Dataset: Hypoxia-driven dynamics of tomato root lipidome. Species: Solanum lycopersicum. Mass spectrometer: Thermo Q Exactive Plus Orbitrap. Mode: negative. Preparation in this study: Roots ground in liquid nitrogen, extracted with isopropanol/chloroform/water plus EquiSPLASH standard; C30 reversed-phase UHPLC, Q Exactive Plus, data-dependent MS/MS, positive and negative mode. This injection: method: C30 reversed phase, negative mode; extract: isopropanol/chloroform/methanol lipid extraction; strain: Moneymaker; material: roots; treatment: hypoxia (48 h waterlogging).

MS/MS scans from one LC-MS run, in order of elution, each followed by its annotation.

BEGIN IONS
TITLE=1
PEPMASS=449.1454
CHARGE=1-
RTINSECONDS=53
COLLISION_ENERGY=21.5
241.0868 100 C15H13O3-
END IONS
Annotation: Ion formula C22H25O10-; adduct and structure open.

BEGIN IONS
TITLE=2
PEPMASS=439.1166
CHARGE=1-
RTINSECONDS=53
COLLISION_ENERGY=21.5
241.0867 100 C15H13O3-
403.1419 7
END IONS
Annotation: C21H24ClO8-; most likely C21H24O8 as [M+Cl]-. No structure assigned.

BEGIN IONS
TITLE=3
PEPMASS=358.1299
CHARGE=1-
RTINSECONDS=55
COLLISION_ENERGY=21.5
134.0459 100 C4H8NO4-
312.1243 34 C18H18NO4-
69.9326 6
340.1189 5 C19H18NO5-
312.0793 4
END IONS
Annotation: Ion formula C19H20NO6-; adduct and structure open. Another ion of the same compound would help confirm this.

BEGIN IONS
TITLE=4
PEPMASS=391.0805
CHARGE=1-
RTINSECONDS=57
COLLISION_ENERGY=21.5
355.1031 100 C16H19O9-
193.0496 36 C10H9O4-
175.0388 36
183.1021 12 C10H15O3-
185.0811 12 C9H13O4-
217.0503 10
391.0836 5 C16H20ClO9- (precursor)
157.0490 5
174.8578 4
END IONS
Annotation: Ion formula C16H20ClO9-; adduct and structure open.

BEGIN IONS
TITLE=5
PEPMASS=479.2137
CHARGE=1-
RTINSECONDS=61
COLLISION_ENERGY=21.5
433.2074 100 C20H33O10-
149.0446 26 C5H9O5-
70.0086 22
89.0230 18
301.1658 13 C15H25O6-
131.0335 12
101.0228 12
417.1500 7
71.0123 7
329.1187 6
59.0124 6
245.1400 6 C12H21O5-
158.9743 5
191.0556 5 C7H11O6-
239.0721 5 C15H11O3-
112.9841 4
357.1122 4
END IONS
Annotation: Ion formula C21H35O12-; adduct and structure open.

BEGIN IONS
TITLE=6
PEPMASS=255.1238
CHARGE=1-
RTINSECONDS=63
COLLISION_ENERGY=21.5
255.1239 100 C13H19O5- (precursor)
211.1337 72 C12H19O3-
101.0594 40
153.0546 30
109.0280 29
170.0574 25 C8H10O4-•
225.1134 19 C12H17O4-
181.1227 18 C11H17O2-
211.1707 16
183.1383 13 C11H19O2-
167.1433 8 C11H19O-
181.0867 7 C10H13O3-
153.1275 7 C10H17O-
237.1502 7
129.0545 5
154.0620 5
93.0334 5
121.0280 5
139.0387 4
157.0866 4 C8H13O3-
109.0647 4
187.1334 4
193.1232 3 C12H17O2-
211.0757 3
171.1019 3 C9H15O3-
99.0802 3
END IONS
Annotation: Ion formula C13H19O5-; adduct and structure open.

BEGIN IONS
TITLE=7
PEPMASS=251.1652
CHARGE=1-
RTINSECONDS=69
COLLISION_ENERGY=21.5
251.1650 100 C15H23O3- (precursor)
207.1387 2 C13H19O2-
207.1746 1 C14H23O-
129.0180 1
194.0944 1 C11H14O3-•
233.1544 1 C15H21O2-
99.0071 1
END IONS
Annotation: Ion formula C15H23O3-; adduct and structure open.

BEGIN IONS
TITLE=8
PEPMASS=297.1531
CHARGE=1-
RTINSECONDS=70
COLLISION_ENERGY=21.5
297.1527 100 C16H25O3S- (precursor)
235.1702 2 C15H23O2-
79.9559 1
183.0113 1 C8H7O3S-
END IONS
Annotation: C16H25O3S-; most likely C16H26O3S as [M-H]-. No structure assigned.
Chance of each structure for C16H26O3S [M-H]-: 4-decylbenzenesulfonic acid, CCCCCCCCCCc1ccc(S(=O)(=O)O)cc1 (12%); 2-decylbenzenesulfonic acid, CCCCCCCCCCc1ccccc1S(=O)(=O)O (10%); something else (78%)
